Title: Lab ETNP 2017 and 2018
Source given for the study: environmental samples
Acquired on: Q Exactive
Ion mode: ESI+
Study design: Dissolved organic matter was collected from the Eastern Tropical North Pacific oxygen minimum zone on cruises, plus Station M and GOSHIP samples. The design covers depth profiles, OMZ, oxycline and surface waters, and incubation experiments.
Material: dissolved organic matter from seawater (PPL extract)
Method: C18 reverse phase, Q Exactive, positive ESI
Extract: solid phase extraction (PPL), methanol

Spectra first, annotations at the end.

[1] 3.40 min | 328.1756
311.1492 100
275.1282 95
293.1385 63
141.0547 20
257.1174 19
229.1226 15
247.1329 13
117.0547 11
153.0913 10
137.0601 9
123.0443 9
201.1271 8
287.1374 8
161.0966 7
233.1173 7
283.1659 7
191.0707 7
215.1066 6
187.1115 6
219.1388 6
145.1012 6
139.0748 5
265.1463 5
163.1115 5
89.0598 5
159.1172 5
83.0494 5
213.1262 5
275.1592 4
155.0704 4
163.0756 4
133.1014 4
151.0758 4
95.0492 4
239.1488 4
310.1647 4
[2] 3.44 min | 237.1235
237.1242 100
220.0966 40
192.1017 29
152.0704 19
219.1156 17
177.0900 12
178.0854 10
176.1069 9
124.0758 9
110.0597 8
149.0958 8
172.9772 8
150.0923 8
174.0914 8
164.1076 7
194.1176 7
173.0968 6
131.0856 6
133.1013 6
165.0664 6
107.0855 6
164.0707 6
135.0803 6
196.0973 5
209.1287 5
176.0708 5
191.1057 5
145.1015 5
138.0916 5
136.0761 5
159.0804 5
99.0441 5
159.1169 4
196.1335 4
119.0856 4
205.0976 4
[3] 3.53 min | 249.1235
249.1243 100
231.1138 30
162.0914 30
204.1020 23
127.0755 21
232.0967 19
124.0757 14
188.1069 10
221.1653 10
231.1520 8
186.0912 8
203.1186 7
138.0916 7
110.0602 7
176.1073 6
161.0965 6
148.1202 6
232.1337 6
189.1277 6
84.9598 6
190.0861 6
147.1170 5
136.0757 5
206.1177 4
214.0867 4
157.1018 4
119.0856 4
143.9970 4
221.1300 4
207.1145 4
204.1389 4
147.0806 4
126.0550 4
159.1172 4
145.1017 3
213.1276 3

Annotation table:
1 (328.1756): C16H26NO6+; most likely C16H22O6 as [M+NH4]+. No structure assigned.
Peak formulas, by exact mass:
- 311.1492: C16H23O6+ (NH3 lost)
- 293.1385: C16H21O5+ (H2O + NH3 lost)
- 275.1282: C16H19O4+ (2 H2O + NH3 lost)
- 257.1174: C16H17O3+ (H9NO3 lost)
- 247.1329: C15H19O3+ (CH7NO3 lost)
- 239.1488: C10H23O6+ (C6H3N lost)
- 233.1173: C14H17O3+ (C2H9NO3 lost)
- 229.1226: C15H17O2+ (CH9NO4 lost)
- 219.1388: C14H19O2+ (C2H7NO4 lost)
- 215.1066: C14H15O2+ (C2H11NO4 lost)
- 201.1271: C14H17O+ (C2H9NO5 lost)
- 187.1115: C13H15O+ (C3H11NO5 lost)
- 163.1115: C11H15O+ (C5H11NO5 lost)
- 163.0756: C10H11O2+ (C6H15NO4 lost)
- 161.0966: C11H13O+ (C5H13NO5 lost)
- 159.1172: C12H15+ (C4H11NO6 lost)
- 155.0704: C8H11O3+ (C8H15NO3 lost)
- 153.0913: C9H13O2+ (C7H13NO4 lost)
- 151.0758: C9H11O2+ (C7H15NO4 lost)
- 145.1012: C11H13+ (C5H13NO6 lost)
- 141.0547: C7H9O3+ (C9H17NO3 lost)
- 139.0748: C8H11O2+ (C8H15NO4 lost)
- 137.0601: C8H9O2+ (C8H17NO4 lost)
- 133.1014: C10H13+ (C6H13NO6 lost)
- 123.0443: C7H7O2+
- 117.0547: C5H9O3+
- 95.0492: C6H7O+
- 89.0598: C4H9O2+
- 83.0494: C5H7O+
2 (237.1235): The ion is C12H17N2O3+.
Peak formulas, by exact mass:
- 237.1242: precursor
- 220.0966: C12H14NO3+ (NH3 lost)
- 209.1287: C11H17N2O2+ (CO lost)
- 205.0976: C11H13N2O2+ (CH4O lost)
- 196.0973: C10H14NO3+ (C2H3N lost)
- 194.1176: C11H16NO2+ (HNCO lost)
- 192.1017: C11H14NO2+ (CH3NO lost)
- 176.1069: C11H14NO+ (CH3NO2 lost)
- 176.0708: C10H10NO2+ (C2H7NO lost)
- 174.0914: C11H12NO+ (CH5NO2 lost)
- 165.0664: C8H9N2O2+ (C4H8O lost)
- 164.1076: C10H14NO+ (C2H3NO2 lost)
- 164.0707: C9H10NO2+ (C3H7NO lost)
- 159.0804: C11H11O+ (CH6N2O2 lost)
- 152.0704: C8H10NO2+ (C4H7NO lost)
- 150.0923: C9H12NO+ (C3H5NO2 lost)
- 149.0958: C10H13O+ (C2H4N2O2 lost)
- 145.1015: C11H13+ (CH4N2O3 lost)
- 138.0916: C8H12NO+ (C4H5NO2 lost)
- 136.0761: C8H10NO+ (C4H7NO2 lost)
- 135.0803: C9H11O+ (C3H6N2O2 lost)
- 133.1013: C10H13+ (C2H4N2O3 lost)
- 131.0856: C10H11+ (C2H6N2O3 lost)
- 124.0758: C7H10NO+ (C5H7NO2 lost)
- 119.0856: C9H11+ (C3H6N2O3 lost)
- 110.0597: C6H8NO+ (C6H9NO2 lost)
- 107.0855: C8H11+ (C4H6N2O3 lost)
- 99.0441: C5H7O2+ (C7H10N2O lost)
3 (249.1235): The ion is C13H17N2O3+.
Peak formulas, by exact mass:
- 249.1243: precursor
- 232.0967: C13H14NO3+ (NH3 lost)
- 231.1138: C13H15N2O2+ (H2O lost)
- 214.0867: C13H12NO2+ (H2O + NH3 lost)
- 206.1177: C12H16NO2+ (HNCO lost)
- 204.1020: C12H14NO2+ (CH3NO lost)
- 203.1186: C12H15N2O+ (CH2O2 lost)
- 190.0861: C11H12NO2+ (C2H5NO lost)
- 188.1069: C12H14NO+ (CH3NO2 lost)
- 186.0912: C12H12NO+ (CH5NO2 lost)
- 176.1073: C11H14NO+ (C2H3NO2 lost)
- 162.0914: C10H12NO+ (C3H5NO2 lost)
- 161.0965: C11H13O+ (C2H4N2O2 lost)
- 159.1172: C12H15+ (CH2N2O3 lost)
- 157.1018: C12H13+ (CH4N2O3 lost)
- 147.1170: C11H15+ (C2H2N2O3 lost)
- 147.0806: C10H11O+ (C3H6N2O2 lost)
- 145.1017: C11H13+ (C2H4N2O3 lost)
- 138.0916: C8H12NO+ (C5H5NO2 lost)
- 136.0757: C8H10NO+ (C5H7NO2 lost)
- 127.0755: C7H11O2+ (C6H6N2O lost)
- 126.0550: C6H8NO2+ (C7H9NO lost)
- 124.0757: C7H10NO+ (C6H7NO2 lost)
- 119.0856: C9H11+ (C4H6N2O3 lost)
- 110.0602: C6H8NO+ (C7H9NO2 lost)
